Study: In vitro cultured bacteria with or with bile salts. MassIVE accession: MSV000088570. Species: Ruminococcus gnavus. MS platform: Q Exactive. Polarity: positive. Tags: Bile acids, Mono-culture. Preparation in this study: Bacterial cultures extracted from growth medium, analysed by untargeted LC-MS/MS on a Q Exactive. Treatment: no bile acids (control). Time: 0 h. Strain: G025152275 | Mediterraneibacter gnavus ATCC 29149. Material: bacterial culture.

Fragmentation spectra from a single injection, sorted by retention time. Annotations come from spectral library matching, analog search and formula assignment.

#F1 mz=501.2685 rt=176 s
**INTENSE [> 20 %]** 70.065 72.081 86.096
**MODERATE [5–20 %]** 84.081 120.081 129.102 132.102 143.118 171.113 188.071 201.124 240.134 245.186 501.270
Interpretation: C24H38N4NaO6+; most likely C24H38N4O6 as [M+Na]+. No structure assigned. Class: Polypeptides. This ion alone may not settle the call. Estimated probability 0.93.
Annotated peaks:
- 501.270: C24H38N4NaO6+ precursor
- 245.186: C12H25N2O3+
- 240.134: C11H18N3O3+
- 201.124: C9H17N2O3+
- 188.071: C11H10NO2+
- 171.113: C8H15N2O2+
- 143.118: C7H15N2O+
- 132.102: C6H14NO2+
- 120.081: C8H10N+
- 86.096: C5H12N+
- 84.081: C5H10N+
- 72.081: C4H10N+
- 70.065: C4H8N+

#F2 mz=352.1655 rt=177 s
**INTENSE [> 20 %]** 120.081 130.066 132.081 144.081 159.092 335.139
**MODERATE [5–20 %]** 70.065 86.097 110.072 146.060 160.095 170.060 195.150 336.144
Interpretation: Formula C20H21N3O3, ion [M+H]+. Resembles Trp-Phe (NC(Cc1c[nH]c2ccccc12)C(=O)NC(Cc1ccccc1)C(=O)O) but not peak for peak; possibly an isomer. (Organic acids and derivatives > Carboxylic acids and derivatives).
Annotated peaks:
- 335.139: C20H19N2O3+ (NH3 lost)
- 170.060: C11H8NO+
- 159.092: C10H11N2+
- 146.060: C9H8NO+
- 144.081: C10H10N+
- 132.081: C9H10N+
- 130.066: C9H8N+
- 120.081: C8H10N+

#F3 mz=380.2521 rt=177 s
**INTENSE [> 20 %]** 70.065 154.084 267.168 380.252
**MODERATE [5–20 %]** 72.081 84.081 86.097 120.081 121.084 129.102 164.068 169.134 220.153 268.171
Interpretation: C18H35N3NaO4+; most likely C18H35N3O4 as [M+Na]+. No structure assigned. Estimated probability 0.96.
Annotated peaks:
- 380.252: C18H35N3NaO4+ precursor
- 267.168: C12H24N2NaO3+
- 169.134: C9H17N2O+
- 164.068: C7H11NNaO2+
- 154.084: C6H13NNaO2+
- 120.081: C8H10N+
- 86.097: C5H12N+
- 84.081: C5H10N+
- 72.081: C4H10N+
- 70.065: C4H8N+

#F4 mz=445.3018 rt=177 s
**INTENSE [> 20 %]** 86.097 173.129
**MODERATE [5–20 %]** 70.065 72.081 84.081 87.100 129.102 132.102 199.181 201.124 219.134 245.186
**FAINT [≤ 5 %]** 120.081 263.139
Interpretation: C21H41N4O6+; most likely C21H40N4O6 as [M+H]+. No structure assigned. Estimated probability 0.98.
Annotated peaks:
- 245.186: C12H25N2O3+
- 219.134: C9H19N2O4+
- 201.124: C9H17N2O3+
- 199.181: C11H23N2O+
- 173.129: C8H17N2O2+
- 132.102: C6H14NO2+
- 120.081: C8H10N+
- 86.097: C5H12N+
- 84.081: C5H10N+
- 72.081: C4H10N+
- 70.065: C4H8N+

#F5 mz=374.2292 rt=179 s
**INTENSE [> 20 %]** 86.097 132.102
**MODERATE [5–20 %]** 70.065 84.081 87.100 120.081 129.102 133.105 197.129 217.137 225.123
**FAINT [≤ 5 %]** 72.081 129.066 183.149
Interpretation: C17H32N3O6+; most likely C17H31N3O6 as [M+H]+. No structure assigned. Estimated probability 0.98.
Annotated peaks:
- 225.123: C11H17N2O3+
- 197.129: C10H17N2O2+
- 183.149: C10H19N2O+
- 132.102: C6H14NO2+
- 129.066: C5H9N2O2+
- 120.081: C8H10N+
- 86.097: C5H12N+
- 84.081: C5H10N+
- 72.081: C4H10N+
- 70.065: C4H8N+

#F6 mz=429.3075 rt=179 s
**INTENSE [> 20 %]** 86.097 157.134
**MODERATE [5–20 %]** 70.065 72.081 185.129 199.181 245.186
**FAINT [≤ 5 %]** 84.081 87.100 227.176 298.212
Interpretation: C21H41N4O5+; most likely C21H40N4O5 as [M+H]+. No structure assigned. Class: Polypeptides. Estimated probability 1.00.
Annotated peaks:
- 298.212: C15H28N3O3+
- 245.186: C12H25N2O3+
- 227.176: C12H23N2O2+
- 199.181: C11H23N2O+
- 185.129: C9H17N2O2+
- 157.134: C8H17N2O+
- 86.097: C5H12N+
- 84.081: C5H10N+
- 72.081: C4H10N+
- 70.065: C4H8N+

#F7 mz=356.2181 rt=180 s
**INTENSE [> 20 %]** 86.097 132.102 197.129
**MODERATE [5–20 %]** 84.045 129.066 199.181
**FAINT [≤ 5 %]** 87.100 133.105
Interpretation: Ion formula C17H30N3O5+; adduct and structure open. Estimated probability 1.00.
Annotated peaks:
- 199.181: C11H23N2O+
- 197.129: C10H17N2O2+
- 132.102: C6H14NO2+
- 129.066: C5H9N2O2+
- 86.097: C5H12N+
- 84.045: C4H6NO+

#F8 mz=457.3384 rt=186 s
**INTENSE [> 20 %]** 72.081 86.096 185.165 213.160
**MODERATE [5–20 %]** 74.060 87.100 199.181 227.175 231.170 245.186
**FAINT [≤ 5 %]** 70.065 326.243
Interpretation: C23H45N4O5+; most likely C23H44N4O5 as [M+H]+. No structure assigned. Estimated probability 1.00.
Annotated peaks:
- 326.243: C17H32N3O3+
- 245.186: C12H25N2O3+
- 231.170: C11H23N2O3+
- 227.175: C12H23N2O2+
- 213.160: C11H21N2O2+
- 199.181: C11H23N2O+
- 185.165: C10H21N2O+
- 86.096: C5H12N+
- 74.060: C3H8NO+
- 72.081: C4H10N+
- 70.065: C4H8N+

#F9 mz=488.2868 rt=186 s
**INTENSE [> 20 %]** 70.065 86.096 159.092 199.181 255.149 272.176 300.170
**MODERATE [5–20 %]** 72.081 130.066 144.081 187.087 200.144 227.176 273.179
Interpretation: C25H38N5O5+; most likely C25H37N5O5 as [M+H]+. No structure assigned. Class: Polypeptides. Estimated probability 0.97.
Annotated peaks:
- 300.170: C17H22N3O2+
- 272.176: C16H22N3O+
- 255.149: C16H19N2O+
- 227.176: C12H23N2O2+
- 200.144: C14H18N+
- 199.181: C11H23N2O+
- 187.087: C11H11N2O+
- 159.092: C10H11N2+
- 144.081: C10H10N+
- 130.066: C9H8N+
- 86.096: C5H12N+
- 72.081: C4H10N+
- 70.065: C4H8N+

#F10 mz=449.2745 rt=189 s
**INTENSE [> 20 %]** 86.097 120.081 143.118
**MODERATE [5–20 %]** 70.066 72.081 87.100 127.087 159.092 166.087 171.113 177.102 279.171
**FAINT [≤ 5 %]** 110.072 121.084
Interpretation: C23H37N4O5+; most likely C23H36N4O5 as [M+H]+. No structure assigned. Class: Polypeptides. Estimated probability 0.98.
Annotated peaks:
- 279.171: C15H23N2O3+
- 177.102: C10H13N2O+
- 171.113: C8H15N2O2+
- 166.087: C9H12NO2+
- 159.092: C10H11N2+
- 143.118: C7H15N2O+
- 127.087: C6H11N2O+
- 120.081: C8H10N+
- 110.072: C5H8N3+
- 86.097: C5H12N+
- 72.081: C4H10N+
- 70.066: C4H8N+

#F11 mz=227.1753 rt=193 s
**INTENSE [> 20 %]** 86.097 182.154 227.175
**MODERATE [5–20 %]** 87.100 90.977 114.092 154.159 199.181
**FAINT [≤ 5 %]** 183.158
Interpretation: Ion formula C12H23N2O2+; adduct and structure open. Class: Carboxylic acids and derivatives. Estimated probability 1.00.
Annotated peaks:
- 227.175: C12H23N2O2+ precursor
- 199.181: C11H23N2O+ (CO lost)
- 182.154: C11H20NO+ (CH3NO lost)
- 154.159: C10H20N+ (C2H3NO2 lost)
- 114.092: C6H12NO+
- 86.097: C5H12N+

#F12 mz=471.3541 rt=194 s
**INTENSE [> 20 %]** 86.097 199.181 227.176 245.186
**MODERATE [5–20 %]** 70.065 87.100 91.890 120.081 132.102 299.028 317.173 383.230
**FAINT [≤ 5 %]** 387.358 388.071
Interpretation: C24H47N4O5+; most likely C24H46N4O5 as [M+H]+. No structure assigned. Estimated probability 0.94.
Annotated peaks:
- 387.358: C22H47N2O3+ (C2N2O2 lost)
- 245.186: C12H25N2O3+
- 227.176: C12H23N2O2+
- 199.181: C11H23N2O+
- 132.102: C6H14NO2+
- 120.081: C8H10N+
- 86.097: C5H12N+
- 70.065: C4H8N+
